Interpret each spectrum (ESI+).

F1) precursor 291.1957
1. 231.138 100 (C15H19O2+)
2. 291.195 78 (C18H27O3+ (precursor))
3. 273.185 62 (C18H25O2+)
4. 217.086 46
5. 189.091 39 (C12H13O2+)
6. 119.086 28 (C9H11+)
7. 81.070 24 (C6H9+)
8. 145.101 22 (C11H13+)
9. 107.086 22 (C8H11+)
10. 147.080 21 (C10H11O+)
11. 175.075 20 (C11H11O2+)
12. 95.086 18 (C7H11+)
13. 109.065 17 (C7H9O+)
14. 273.149 17
15. 131.086 16 (C10H11+)
16. 161.096 16 (C11H13O+)
17. 93.070 16 (C7H9+)
18. 109.101 16 (C8H13+)
19. 121.101 16
20. 133.101 16
21. 135.080 15 (C9H11O+)
22. 105.070 15 (C8H9+)
-> The ion is C18H27O3+. tR 592 s.

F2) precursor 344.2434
1. 86.097 100 (C5H12N+)
2. 298.238 60 (C17H32NO3+)
3. 132.102 25 (C6H14NO2+)
4. 149.132 16
5. 95.086 8 (C7H11+)
6. 81.070 8 (C6H9+)
7. 167.143 6
8. 280.227 6 (C17H30NO2+)
9. 194.154 5
10. 93.070 5 (C7H9+)
11. 344.244 5 (C18H34NO5+ (precursor))
12. 326.233 4 (C18H32NO4+)
13. 107.086 4 (C8H11+)
14. 177.127 3 (C12H17O+)
15. 130.086 3 (C6H12NO2+)
16. 212.164 3
-> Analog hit: 3-hydroxydecanoyl leucine | CCCCCCCC(O)CC(=O)NC(CC(C)C)C(=O)O | [M+H]+ | delta +42.0106 | +C2H2O. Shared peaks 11, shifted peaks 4. Likely C18H33NO5, observed as [M+H]+. The formula is firmer than the structure. tR 590 s.

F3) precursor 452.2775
1. 311.258 100 (C19H35O3+)
2. 95.086 33 (C7H11+)
3. 81.070 30 (C6H9+)
4. 107.086 28 (C8H11+)
5. 109.101 28 (C8H13+)
6. 150.078 23
7. 121.101 21
8. 93.070 20 (C7H9+)
9. 119.086 20 (C9H11+)
10. 85.065 19 (C5H9O+)
11. 133.101 18
12. 97.065 18 (C6H9O+)
13. 109.065 17 (C7H9O+)
14. 95.049 17 (C6H7O+)
15. 145.101 16 (C11H13+)
16. 159.117 15 (C12H15+)
17. 434.258 15
18. 135.117 14 (C10H15+)
19. 100.039 14 (C4H6NO2+)
20. 105.070 14 (C8H9+)
21. 123.080 14
22. 135.081 14 (C9H11O+)
-> Level 3: LPE 16:1 | C21H42NO7P | [M+H]+. tR 592 s.

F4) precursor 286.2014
1. 195.138 100 (C12H19O2+)
2. 269.175 88 (C15H25O4+)
3. 226.253 13
4. 109.101 10 (C8H13+)
5. 135.080 9 (C9H11O+)
6. 251.201 8
7. 193.159 8 (C13H21O+)
8. 237.149 7 (C14H21O3+)
9. 149.133 6 (C11H17+)
10. 191.143 6 (C13H19O+)
11. 139.075 6 (C8H11O2+)
12. 137.096 6 (C9H13O+)
13. 151.148 5 (C11H19+)
14. 95.086 5 (C7H11+)
15. 255.159 4 (C14H23O4+)
16. 167.143 4
17. 175.148 4
18. 240.268 3
19. 107.086 3
20. 81.070 3
-> The ion is C15H28NO4+. tR 591 s.

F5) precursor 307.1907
1. 261.185 100 (C17H25O2+)
2. 205.122 71 (C13H17O2+)
3. 249.149 67 (C15H21O3+)
4. 289.180 67 (C18H25O3+)
5. 275.201 54
6. 307.190 53 (C18H27O4+ (precursor))
7. 161.096 47 (C11H13O+)
8. 203.143 46 (C14H19O+)
9. 247.206 41
10. 95.086 40 (C7H11+)
11. 81.070 39 (C6H9+)
12. 107.086 38 (C8H11+)
13. 109.101 37 (C8H13+)
14. 145.101 31 (C11H13+)
15. 135.080 30 (C9H11O+)
16. 119.085 29 (C9H11+)
17. 159.117 29 (C12H15+)
18. 191.107 28 (C12H15O2+)
19. 121.101 27
20. 93.070 26 (C7H9+)
21. 133.101 26
22. 163.112 26 (C11H15O+)
-> The ion is C18H27O4+. tR 592 s.

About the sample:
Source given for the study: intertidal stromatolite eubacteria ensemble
Mass spectrometer: Q Exactive
Run details: method: C18 reverse phase, positive ESI, Q Exactive; material: pool water (dissolved organic matter); site: S7; setting: stromatolite barrage pool
Study: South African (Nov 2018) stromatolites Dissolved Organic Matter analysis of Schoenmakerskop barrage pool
